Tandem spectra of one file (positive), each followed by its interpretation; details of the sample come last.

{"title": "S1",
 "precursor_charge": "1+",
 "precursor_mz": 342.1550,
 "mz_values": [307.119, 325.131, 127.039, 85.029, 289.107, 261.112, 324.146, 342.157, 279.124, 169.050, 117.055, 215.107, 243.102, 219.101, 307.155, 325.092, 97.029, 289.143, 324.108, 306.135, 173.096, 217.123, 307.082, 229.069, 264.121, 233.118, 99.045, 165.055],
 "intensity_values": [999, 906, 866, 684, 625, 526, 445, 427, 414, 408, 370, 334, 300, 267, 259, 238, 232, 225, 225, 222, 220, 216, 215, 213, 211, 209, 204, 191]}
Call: The ion is C16H24NO7+. Estimated probability 0.98. tR 3.5 min.
Peak formulas, by exact mass: 85.029 = C4H5O2+; 97.029 = C5H5O2+; 99.045 = C5H7O2+; 117.055 = C5H9O3+; 127.039 = C6H7O3+; 165.055 = C9H9O3+; 169.050 = C8H9O4+; 173.096 = C12H13O+; 215.107 = C14H15O2+; 217.123 = C14H17O2+; 233.118 = C14H17O3+; 243.102 = C15H15O3+ (CH9NO4 lost); 261.112 = C15H17O4+ (CH7NO3 lost); 279.124 = C15H19O5+ (CH5NO2 lost); 289.107 = C16H17O5+ (2 H2O + NH3 lost); 306.135 = C16H20NO5+ (2 H2O lost); 307.119 = C16H19O6+ (H2O + NH3 lost); 324.146 = C16H22NO6+ (H2O lost); 342.157 = precursor

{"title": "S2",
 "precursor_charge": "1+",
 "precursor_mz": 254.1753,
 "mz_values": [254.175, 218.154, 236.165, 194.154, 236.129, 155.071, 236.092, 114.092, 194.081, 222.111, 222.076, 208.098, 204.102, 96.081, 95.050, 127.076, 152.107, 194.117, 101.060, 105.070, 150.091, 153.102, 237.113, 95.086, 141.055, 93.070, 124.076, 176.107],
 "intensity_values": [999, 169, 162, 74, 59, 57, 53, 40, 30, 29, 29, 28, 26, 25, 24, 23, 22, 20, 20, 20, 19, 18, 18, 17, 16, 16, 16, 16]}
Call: The ion is C14H24NO3+. Estimated probability 0.99. tR 3.6 min.
Peak formulas, by exact mass: 93.070 = C7H9+; 95.050 = C6H7O+; 95.086 = C7H11+; 96.081 = C6H10N+; 101.060 = C5H9O2+; 105.070 = C8H9+; 114.092 = C6H12NO+; 124.076 = C7H10NO+; 127.076 = C7H11O2+; 141.055 = C7H9O3+; 150.091 = C9H12NO+; 152.107 = C9H14NO+; 155.071 = C8H11O3+ (C6H13N lost); 194.117 = C11H16NO2+ (C3H8O lost); 194.154 = C12H20NO+ (C2H4O2 lost); 218.154 = C14H20NO+ (2 H2O lost); 236.165 = C14H22NO2+ (H2O lost); 254.175 = precursor

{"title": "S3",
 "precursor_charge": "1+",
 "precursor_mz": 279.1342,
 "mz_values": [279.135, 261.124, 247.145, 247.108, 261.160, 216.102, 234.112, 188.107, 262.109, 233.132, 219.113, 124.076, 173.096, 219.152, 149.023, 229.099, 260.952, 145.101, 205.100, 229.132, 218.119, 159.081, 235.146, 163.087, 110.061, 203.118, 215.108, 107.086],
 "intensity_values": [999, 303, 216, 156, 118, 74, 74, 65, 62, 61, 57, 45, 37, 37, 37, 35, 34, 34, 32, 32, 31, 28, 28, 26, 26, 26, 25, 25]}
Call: The ion is C14H19N2O4+. Estimated probability 0.95. tR 3.6 min.
Peak formulas, by exact mass: 107.086 = C8H11+; 110.061 = C6H8NO+; 124.076 = C7H10NO+; 149.023 = C8H5O3+; 159.081 = C11H11O+; 163.087 = C9H11N2O+; 173.096 = C12H13O+; 188.107 = C12H14NO+ (C2H5NO3 lost); 203.118 = C12H15N2O+ (C2H4O3 lost); 216.102 = C13H14NO2+ (CH5NO2 lost); 218.119 = C13H16NO2+ (CH3NO2 lost); 219.113 = C12H15N2O2+ (C2H4O2 lost); 229.099 = C13H13N2O2+ (CH6O2 lost); 234.112 = C13H16NO3+ (CH3NO lost); 235.146 = C13H19N2O2+ (CO2 lost); 247.108 = C13H15N2O3+ (CH4O lost); 261.124 = C14H17N2O3+ (H2O lost); 262.109 = C14H16NO4+ (NH3 lost); 279.135 = precursor

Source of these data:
Source given for the study: environmental samples
MS platform: Q Exactive
Extract: solid-phase extraction, PPL cartridge
Material: seawater dissolved organic matter
Setting: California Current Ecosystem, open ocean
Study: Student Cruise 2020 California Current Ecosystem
Keywords: DOM, Ocean, CCE
